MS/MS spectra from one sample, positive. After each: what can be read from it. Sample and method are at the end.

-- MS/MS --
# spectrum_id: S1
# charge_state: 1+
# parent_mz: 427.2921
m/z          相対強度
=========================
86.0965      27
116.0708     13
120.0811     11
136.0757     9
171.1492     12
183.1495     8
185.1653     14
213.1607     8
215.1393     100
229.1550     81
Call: C21H39N4O5+; most likely C21H38N4O5 as [M+H]+. No structure assigned. Confidence 0.91. tR 142 s.
Assigned peaks: 229.1550 = C11H21N2O3+; 215.1393 = C10H19N2O3+; 213.1607 = C11H21N2O2+; 185.1653 = C10H21N2O+; 183.1495 = C10H19N2O+; 171.1492 = C9H19N2O+; 136.0757 = C8H10NO+; 120.0811 = C8H10N+; 116.0708 = C5H10NO2+; 86.0965 = C5H12N+
Possible structures for C21H38N4O5 [M+H]+ (probability): CCC(C)C(NC(=O)C(N)C(C)C)C(=O)N1CCCC1C(=O)NC(C(=O)O)C(C)C (in silico), p=6%; CC(C)CC(NC(=O)C(N)C(C)C)C(=O)N1CCCC1C(=O)NC(C(=O)O)C(C)C, p=6%; none of these, p=88%

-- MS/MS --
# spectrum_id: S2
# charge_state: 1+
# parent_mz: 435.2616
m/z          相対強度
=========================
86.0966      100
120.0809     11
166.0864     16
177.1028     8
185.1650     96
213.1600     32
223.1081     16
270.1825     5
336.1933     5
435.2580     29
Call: C22H35N4O5+; most likely C22H34N4O5 as [M+H]+. No structure assigned. Class: Polypeptides. Confidence 1.00. tR 162 s.
Assigned peaks: 435.2580 = C22H35N4O5+ precursor; 223.1081 = C11H15N2O3+; 213.1600 = C11H21N2O2+; 185.1650 = C10H21N2O+; 177.1028 = C10H13N2O+; 166.0864 = C9H12NO2+; 120.0809 = C8H10N+; 86.0966 = C5H12N+

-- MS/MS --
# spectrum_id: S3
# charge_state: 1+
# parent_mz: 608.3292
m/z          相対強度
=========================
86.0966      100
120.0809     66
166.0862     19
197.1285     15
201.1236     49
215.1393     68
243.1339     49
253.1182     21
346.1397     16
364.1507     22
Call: C29H46N5O9+; most likely C29H45N5O9 as [M+H]+. No structure assigned. Class: Polypeptides. Confidence 0.99. tR 175 s.
Assigned peaks: 364.1507 = C17H22N3O6+; 346.1397 = C17H20N3O5+; 253.1182 = C12H17N2O4+; 243.1339 = C11H19N2O4+; 215.1393 = C10H19N2O3+; 201.1236 = C9H17N2O3+; 197.1285 = C10H17N2O2+; 166.0862 = C9H12NO2+; 120.0809 = C8H10N+; 86.0966 = C5H12N+

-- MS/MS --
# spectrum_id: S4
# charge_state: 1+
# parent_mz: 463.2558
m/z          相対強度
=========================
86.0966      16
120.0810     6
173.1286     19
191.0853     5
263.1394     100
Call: C23H35N4O6+; most likely C23H34N4O6 as [M+H]+. No structure assigned. Class: Polypeptides. Confidence 0.95. tR 169 s.
Assigned peaks: 263.1394 = C14H19N2O3+; 191.0853 = C15H11+; 173.1286 = C8H17N2O2+; 120.0810 = C8H10N+; 86.0966 = C5H12N+

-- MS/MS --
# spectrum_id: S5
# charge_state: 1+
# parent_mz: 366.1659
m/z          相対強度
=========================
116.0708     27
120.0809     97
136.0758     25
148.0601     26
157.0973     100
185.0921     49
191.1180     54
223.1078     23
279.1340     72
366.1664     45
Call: C17H24N3O6+; most likely C17H23N3O6 as [M+H]+. No structure assigned. Confidence 0.99. tR 65 s.
Assigned peaks: 366.1664 = C17H24N3O6+ precursor; 279.1340 = C14H19N2O4+ loss of C3H5NO2; 223.1078 = C11H15N2O3+; 191.1180 = C11H15N2O+; 185.0921 = C8H13N2O3+; 157.0973 = C7H13N2O2+; 148.0601 = C5H10NO4+; 136.0758 = C8H10NO+; 120.0809 = C8H10N+; 116.0708 = C5H10NO2+

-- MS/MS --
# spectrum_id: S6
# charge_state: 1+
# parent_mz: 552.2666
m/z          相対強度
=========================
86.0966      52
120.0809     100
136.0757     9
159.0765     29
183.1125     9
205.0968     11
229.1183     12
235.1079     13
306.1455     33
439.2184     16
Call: C25H38N5O9+; most likely C25H37N5O9 as [M+H]+. No structure assigned. Class: Polypeptides. Confidence 0.93. tR 142 s.
Assigned peaks: 439.2184 = C20H31N4O7+; 306.1455 = C15H20N3O4+; 235.1079 = C12H15N2O3+; 229.1183 = C10H17N2O4+; 205.0968 = C11H13N2O2+; 183.1125 = C9H15N2O2+; 159.0765 = C6H11N2O3+; 136.0757 = C8H10NO+; 120.0809 = C8H10N+; 86.0966 = C5H12N+

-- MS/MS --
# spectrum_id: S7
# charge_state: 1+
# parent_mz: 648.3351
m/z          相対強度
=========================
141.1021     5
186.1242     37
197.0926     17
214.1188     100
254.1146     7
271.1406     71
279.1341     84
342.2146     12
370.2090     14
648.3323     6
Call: C30H46N7O9+; most likely C30H45N7O9 as [M+H]+. No structure assigned. Class: Polypeptides. Confidence 0.98. tR 142 s.
Assigned peaks: 648.3323 = C30H46N7O9+ precursor; 342.2146 = C15H28N5O4+; 279.1341 = C14H19N2O4+; 271.1406 = C11H19N4O4+; 214.1188 = C9H16N3O3+; 197.0926 = C9H13N2O3+; 186.1242 = C8H16N3O2+; 141.1021 = C7H13N2O+
Possible structures for C30H45N7O9 [M+H]+ (probability): CC(C)C(NC(=O)C(N)CC(N)=O)C(=O)NCC(=O)NC(C(=O)N1CCCC1C(=O)NC(Cc1ccc(O)cc1)C(=O)O)C(C)C (in silico), p=22%; none of these, p=78%

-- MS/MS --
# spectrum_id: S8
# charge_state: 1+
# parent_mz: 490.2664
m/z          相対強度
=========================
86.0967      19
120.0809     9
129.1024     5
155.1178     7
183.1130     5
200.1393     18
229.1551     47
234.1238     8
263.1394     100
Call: Ion formula C24H36N5O6+; adduct and structure open. Confidence 0.97. tR 169 s.
Assigned peaks: 263.1394 = C14H19N2O3+; 234.1238 = C12H16N3O2+; 229.1551 = C11H21N2O3+; 200.1393 = C9H18N3O2+; 183.1130 = C9H15N2O2+; 155.1178 = C8H15N2O+; 129.1024 = C6H13N2O+; 120.0809 = C8H10N+; 86.0967 = C5H12N+

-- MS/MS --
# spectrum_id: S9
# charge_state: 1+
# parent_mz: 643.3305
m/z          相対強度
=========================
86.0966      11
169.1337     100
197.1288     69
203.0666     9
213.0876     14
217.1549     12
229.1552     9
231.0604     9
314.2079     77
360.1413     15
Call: C28H47N6O11+; most likely C28H46N6O11 as [M+H]+. No structure assigned. Confidence 0.98. tR 140 s.
Assigned peaks: 360.1413 = C14H22N3O8+; 314.2079 = C15H28N3O4+; 229.1552 = C11H21N2O3+; 217.1549 = C10H21N2O3+; 203.0666 = C7H11N2O5+; 197.1288 = C10H17N2O2+; 169.1337 = C9H17N2O+; 86.0966 = C5H12N+

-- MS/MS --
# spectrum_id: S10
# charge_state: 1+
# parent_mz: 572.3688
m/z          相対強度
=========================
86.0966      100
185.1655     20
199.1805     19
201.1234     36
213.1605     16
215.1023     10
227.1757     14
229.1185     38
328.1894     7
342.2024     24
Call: C27H50N5O8+; most likely C27H49N5O8 as [M+H]+. No structure assigned. Confidence 0.98. tR 183 s.
Assigned peaks: 342.2024 = C16H28N3O5+; 229.1185 = C10H17N2O4+; 227.1757 = C12H23N2O2+; 215.1023 = C9H15N2O4+; 213.1605 = C11H21N2O2+; 201.1234 = C9H17N2O3+; 199.1805 = C11H23N2O+; 185.1655 = C10H21N2O+; 86.0966 = C5H12N+

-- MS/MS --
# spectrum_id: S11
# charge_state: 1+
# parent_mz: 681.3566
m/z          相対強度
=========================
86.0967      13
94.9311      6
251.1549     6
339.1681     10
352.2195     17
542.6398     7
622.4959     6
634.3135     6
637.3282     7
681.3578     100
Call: Unassigned. tR 134 s.

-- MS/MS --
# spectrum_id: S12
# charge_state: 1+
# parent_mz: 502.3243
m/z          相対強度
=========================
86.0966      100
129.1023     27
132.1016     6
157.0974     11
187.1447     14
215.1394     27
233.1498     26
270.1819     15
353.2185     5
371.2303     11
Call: C23H44N5O7+; most likely C23H43N5O7 as [M+H]+. No structure assigned. Class: Carboxylic acids and derivatives. Confidence 0.93. tR 162 s.
Assigned peaks: 353.2185 = C17H29N4O4+; 270.1819 = C13H24N3O3+; 233.1498 = C10H21N2O4+; 215.1394 = C10H19N2O3+; 187.1447 = C9H19N2O2+; 157.0974 = C7H13N2O2+; 132.1016 = C6H14NO2+; 129.1023 = C6H13N2O+; 86.0966 = C5H12N+

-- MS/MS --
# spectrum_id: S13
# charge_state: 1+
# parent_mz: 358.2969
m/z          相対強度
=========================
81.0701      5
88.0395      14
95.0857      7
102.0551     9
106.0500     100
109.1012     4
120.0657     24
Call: Ion formula C20H40NO4+; adduct and structure open. Class: Carboxylic acids and derivatives. Confidence 1.00. tR 329 s.
Assigned peaks: 120.0657 = C4H10NO3+; 109.1012 = C8H13+; 106.0500 = C3H8NO3+; 102.0551 = C4H8NO2+; 95.0857 = C7H11+; 88.0395 = C3H6NO2+; 81.0701 = C6H9+

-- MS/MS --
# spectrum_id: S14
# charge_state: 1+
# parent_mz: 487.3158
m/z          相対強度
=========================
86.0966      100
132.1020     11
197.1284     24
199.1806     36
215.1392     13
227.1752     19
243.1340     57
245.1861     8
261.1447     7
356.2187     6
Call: C23H43N4O7+; most likely C23H42N4O7 as [M+H]+. No structure assigned. Confidence 0.98. tR 167 s.
Assigned peaks: 356.2187 = C17H30N3O5+; 261.1447 = C11H21N2O5+; 245.1861 = C12H25N2O3+; 243.1340 = C11H19N2O4+; 227.1752 = C12H23N2O2+; 215.1392 = C10H19N2O3+; 199.1806 = C11H23N2O+; 197.1284 = C10H17N2O2+; 132.1020 = C6H14NO2+; 86.0966 = C5H12N+

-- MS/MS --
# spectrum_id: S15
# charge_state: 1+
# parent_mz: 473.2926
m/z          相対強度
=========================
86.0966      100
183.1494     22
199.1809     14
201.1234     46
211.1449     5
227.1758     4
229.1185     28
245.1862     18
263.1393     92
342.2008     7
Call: Unknown. tR 169 s.

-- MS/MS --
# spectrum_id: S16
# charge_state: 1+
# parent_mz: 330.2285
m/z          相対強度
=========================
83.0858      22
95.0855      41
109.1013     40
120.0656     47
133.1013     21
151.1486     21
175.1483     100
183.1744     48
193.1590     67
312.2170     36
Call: C17H32NO5+; most likely C17H31NO5 as [M+H]+. No structure assigned. Confidence 0.76. tR 253 s.
Assigned peaks: 312.2170 = C17H30NO4+ loss of H2O; 193.1590 = C13H21O+; 183.1744 = C12H23O+; 175.1483 = C13H19+; 151.1486 = C11H19+; 133.1013 = C10H13+; 120.0656 = C4H10NO3+; 109.1013 = C8H13+; 95.0855 = C7H11+; 83.0858 = C6H11+

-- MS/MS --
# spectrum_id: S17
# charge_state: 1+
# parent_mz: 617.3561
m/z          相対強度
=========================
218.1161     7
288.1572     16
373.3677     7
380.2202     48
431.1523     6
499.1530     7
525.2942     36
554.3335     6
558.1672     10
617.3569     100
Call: Unknown. tR 304 s.

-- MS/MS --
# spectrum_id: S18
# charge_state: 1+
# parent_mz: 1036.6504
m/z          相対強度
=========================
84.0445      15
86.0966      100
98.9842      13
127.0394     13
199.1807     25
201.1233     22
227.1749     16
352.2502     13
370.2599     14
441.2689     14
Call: C52H90N7O14+; most likely C52H89N7O14 as [M+H]+. No structure assigned. Confidence 0.77. tR 332 s.
Assigned peaks: 352.2502 = C21H30N5+; 227.1749 = C12H23N2O2+; 201.1233 = C9H17N2O3+; 199.1807 = C11H23N2O+; 127.0394 = C6H7O3+; 86.0966 = C5H12N+; 84.0445 = C4H6NO+

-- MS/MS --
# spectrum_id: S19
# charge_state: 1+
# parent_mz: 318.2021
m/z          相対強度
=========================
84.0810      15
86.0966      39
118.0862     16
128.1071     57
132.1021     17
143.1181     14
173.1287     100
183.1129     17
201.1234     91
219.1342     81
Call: C14H28N3O5+; most likely C14H27N3O5 as [M+H]+. No structure assigned. Confidence 0.99. tR 95 s.
Assigned peaks: 219.1342 = C9H19N2O4+ loss of C5H9NO; 201.1234 = C9H17N2O3+; 183.1129 = C9H15N2O2+; 173.1287 = C8H17N2O2+; 143.1181 = C7H15N2O+; 132.1021 = C6H14NO2+; 128.1071 = C7H14NO+; 118.0862 = C5H12NO2+; 86.0966 = C5H12N+; 84.0810 = C5H10N+
Possible structures for C14H27N3O5 [M+H]+ (probability): Val-Thr-Val, CC(C)C(N)C(=O)NC(C(=O)NC(C(=O)O)C(C)C)C(C)O, p=24%; none of these, p=76%

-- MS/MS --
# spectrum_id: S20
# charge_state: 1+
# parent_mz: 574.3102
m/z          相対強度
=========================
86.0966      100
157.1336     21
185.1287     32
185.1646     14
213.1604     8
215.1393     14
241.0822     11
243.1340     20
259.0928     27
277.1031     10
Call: C25H44N5O10+; most likely C25H43N5O10 as [M+H]+. No structure assigned. Confidence 0.98. tR 125 s.
Assigned peaks: 277.1031 = C10H17N2O7+; 259.0928 = C10H15N2O6+; 243.1340 = C11H19N2O4+; 241.0822 = C10H13N2O5+; 215.1393 = C10H19N2O3+; 213.1604 = C11H21N2O2+; 185.1646 = C10H21N2O+; 185.1287 = C9H17N2O2+; 157.1336 = C8H17N2O+; 86.0966 = C5H12N+

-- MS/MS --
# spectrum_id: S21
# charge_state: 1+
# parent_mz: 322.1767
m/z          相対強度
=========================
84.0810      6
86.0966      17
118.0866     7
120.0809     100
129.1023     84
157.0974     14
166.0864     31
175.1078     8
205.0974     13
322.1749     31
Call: C16H24N3O4+; most likely C16H23N3O4 as [M+H]+. No structure assigned. Confidence 0.98. tR 135 s.
Assigned peaks: 322.1749 = C16H24N3O4+ precursor; 205.0974 = C11H13N2O2+; 175.1078 = C7H15N2O3+; 166.0864 = C9H12NO2+; 157.0974 = C7H13N2O2+; 129.1023 = C6H13N2O+; 120.0809 = C8H10N+; 118.0866 = C5H12NO2+; 86.0966 = C5H12N+; 84.0810 = C5H10N+

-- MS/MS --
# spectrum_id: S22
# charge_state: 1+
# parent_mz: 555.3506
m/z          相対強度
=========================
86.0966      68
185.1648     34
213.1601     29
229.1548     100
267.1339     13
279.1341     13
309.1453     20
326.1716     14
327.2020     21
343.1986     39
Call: C26H47N6O7+; most likely C26H46N6O7 as [M+H]+. No structure assigned. Class: Polypeptides. Confidence 0.95. tR 153 s.
Assigned peaks: 343.1986 = C15H27N4O5+; 327.2020 = C15H27N4O4+; 326.1716 = C15H24N3O5+; 309.1453 = C15H21N2O5+; 279.1341 = C14H19N2O4+; 267.1339 = C13H19N2O4+; 229.1548 = C11H21N2O3+; 213.1601 = C11H21N2O2+; 185.1648 = C10H21N2O+; 86.0966 = C5H12N+

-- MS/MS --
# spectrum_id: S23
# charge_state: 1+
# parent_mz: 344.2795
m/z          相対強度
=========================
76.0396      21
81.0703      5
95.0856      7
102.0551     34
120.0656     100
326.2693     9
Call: Ion formula C19H38NO4+; adduct and structure open. Class: Carboxylic acids and derivatives. Confidence 1.00. tR 321 s.
Assigned peaks: 326.2693 = C19H36NO3+ loss of H2O; 120.0656 = C4H10NO3+; 102.0551 = C4H8NO2+; 95.0856 = C7H11+; 81.0703 = C6H9+; 76.0396 = C2H6NO2+

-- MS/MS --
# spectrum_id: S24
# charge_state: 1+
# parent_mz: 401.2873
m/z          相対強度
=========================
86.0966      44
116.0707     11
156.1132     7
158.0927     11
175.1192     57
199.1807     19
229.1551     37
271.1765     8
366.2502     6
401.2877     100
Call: Ion formula C18H37N6O4+; adduct and structure open. Class: Polypeptides. Confidence 1.00. tR 111 s.
Assigned peaks: 401.2877 = C18H37N6O4+ precursor; 366.2502 = C18H32N5O3+ loss of H2O + NH3; 271.1765 = C12H23N4O3+; 229.1551 = C11H21N2O3+; 199.1807 = C11H23N2O+; 175.1192 = C6H15N4O2+; 158.0927 = C6H12N3O2+; 156.1132 = C7H14N3O+; 116.0707 = C5H10NO2+; 86.0966 = C5H12N+

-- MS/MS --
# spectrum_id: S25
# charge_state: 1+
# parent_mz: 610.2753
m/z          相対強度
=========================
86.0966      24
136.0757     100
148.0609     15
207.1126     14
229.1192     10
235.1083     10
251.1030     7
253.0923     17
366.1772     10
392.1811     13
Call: C27H40N5O11+; most likely C27H39N5O11 as [M+H]+. No structure assigned. Class: Polypeptides. Confidence 0.98. tR 113 s.
Assigned peaks: 392.1811 = C19H26N3O6+; 251.1030 = C12H15N2O4+; 235.1083 = C12H15N2O3+; 229.1192 = C10H17N2O4+; 207.1126 = C11H15N2O2+; 148.0609 = C5H10NO4+; 136.0757 = C8H10NO+; 86.0966 = C5H12N+
Possible structures for C27H39N5O11 [M+H]+ (probability): CC(C)CC(N)C(=O)NC(CC(=O)O)C(=O)NC(Cc1ccc(O)cc1)C(=O)NC(C)C(=O)NC(CCC(=O)O)C(=O)O (in silico), p=9%; CCC(C)C(N)C(=O)NC(CC(=O)O)C(=O)NC(Cc1ccc(O)cc1)C(=O)NC(C)C(=O)NC(CCC(=O)O)C(=O)O (in silico), p=5%; none of these, p=86%

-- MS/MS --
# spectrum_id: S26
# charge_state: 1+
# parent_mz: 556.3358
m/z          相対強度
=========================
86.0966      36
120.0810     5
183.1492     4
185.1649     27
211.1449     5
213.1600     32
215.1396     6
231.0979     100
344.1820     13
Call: C26H46N5O8+; most likely C26H45N5O8 as [M+H]+. No structure assigned. Class: Polypeptides. Confidence 0.99. tR 147 s.
Assigned peaks: 344.1820 = C15H26N3O6+; 231.0979 = C9H15N2O5+; 215.1396 = C10H19N2O3+; 213.1600 = C11H21N2O2+; 211.1449 = C11H19N2O2+; 185.1649 = C10H21N2O+; 183.1492 = C10H19N2O+; 120.0810 = C8H10N+; 86.0966 = C5H12N+

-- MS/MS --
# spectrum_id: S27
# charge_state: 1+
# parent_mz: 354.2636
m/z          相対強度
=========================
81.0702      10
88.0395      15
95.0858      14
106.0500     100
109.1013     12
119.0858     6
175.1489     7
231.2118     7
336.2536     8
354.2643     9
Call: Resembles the [M+H]+ spectrum of FA 18:2 amide of serine (m/z 368.2795); the precursor differs by -CH2. So [M+H]+ of C20H35NO4. Likely change: one CH2 fewer (demethylated form or lower homolog). The link is tentative. tR 291 s.
Assigned peaks: 354.2643 = C20H36NO4+ precursor; 336.2536 = C20H34NO3+ loss of H2O; 231.2118 = C17H27+; 175.1489 = C13H19+; 119.0858 = C9H11+; 109.1013 = C8H13+; 106.0500 = C3H8NO3+; 95.0858 = C7H11+; 88.0395 = C3H6NO2+; 81.0702 = C6H9+

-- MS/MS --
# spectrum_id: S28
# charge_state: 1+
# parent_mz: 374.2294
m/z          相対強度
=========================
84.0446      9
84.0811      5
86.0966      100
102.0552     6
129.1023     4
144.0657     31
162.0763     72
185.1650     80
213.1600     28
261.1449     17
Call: C17H32N3O6+; most likely C17H31N3O6 as [M+H]+. No structure assigned. Confidence 1.00. tR 116 s.
Assigned peaks: 261.1449 = C11H21N2O5+; 213.1600 = C11H21N2O2+; 185.1650 = C10H21N2O+; 162.0763 = C6H12NO4+; 144.0657 = C6H10NO3+; 129.1023 = C6H13N2O+; 102.0552 = C4H8NO2+; 86.0966 = C5H12N+; 84.0811 = C5H10N+; 84.0446 = C4H6NO+

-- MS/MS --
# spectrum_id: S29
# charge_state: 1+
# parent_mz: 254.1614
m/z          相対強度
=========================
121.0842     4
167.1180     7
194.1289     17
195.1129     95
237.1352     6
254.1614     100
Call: Ion formula C11H20N5O2+; adduct and structure open. Class: Carboxylic acids and derivatives. Confidence 1.00. tR 37 s.
Assigned peaks: 254.1614 = C11H20N5O2+ precursor; 237.1352 = C11H17N4O2+ loss of NH3; 195.1129 = C10H15N2O2+ loss of CH5N3; 194.1289 = C10H16N3O+ loss of CH4N2O; 167.1180 = C9H15N2O+ loss of C2H5N3O

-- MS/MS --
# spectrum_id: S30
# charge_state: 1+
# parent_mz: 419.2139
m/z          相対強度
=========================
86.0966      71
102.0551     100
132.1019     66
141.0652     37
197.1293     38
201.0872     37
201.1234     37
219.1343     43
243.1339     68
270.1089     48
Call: C17H31N4O8+; most likely C17H30N4O8 as [M+H]+. No structure assigned. Confidence 0.99. tR 87 s.
Assigned peaks: 270.1089 = C11H16N3O5+; 243.1339 = C11H19N2O4+; 219.1343 = C9H19N2O4+; 201.1234 = C9H17N2O3+; 201.0872 = C8H13N2O4+; 197.1293 = C10H17N2O2+; 141.0652 = C6H9N2O2+; 132.1019 = C6H14NO2+; 102.0551 = C4H8NO2+; 86.0966 = C5H12N+

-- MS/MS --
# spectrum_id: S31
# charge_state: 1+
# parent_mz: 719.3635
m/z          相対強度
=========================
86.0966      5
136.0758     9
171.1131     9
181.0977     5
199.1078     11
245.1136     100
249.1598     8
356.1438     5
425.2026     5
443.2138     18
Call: C34H51N6O11+; most likely C34H50N6O11 as [M+H]+. No structure assigned. Class: Polypeptides. Confidence 0.99. tR 128 s.
Assigned peaks: 443.2138 = C19H31N4O8+; 356.1438 = C27H18N+; 249.1598 = C14H21N2O2+; 245.1136 = C10H17N2O5+; 199.1078 = C9H15N2O3+; 181.0977 = C9H13N2O2+; 171.1131 = C8H15N2O2+; 136.0758 = C8H10NO+; 86.0966 = C5H12N+

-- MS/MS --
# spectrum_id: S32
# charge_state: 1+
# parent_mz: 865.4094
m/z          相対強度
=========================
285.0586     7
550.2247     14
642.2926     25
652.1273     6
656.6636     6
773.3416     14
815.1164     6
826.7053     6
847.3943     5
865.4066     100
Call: No confident match or formula. tR 271 s.

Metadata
Species: Bacillus subtilis
Acquired on: Q Exactive
Data set: Bacillus-Fungus interaction IV
Repository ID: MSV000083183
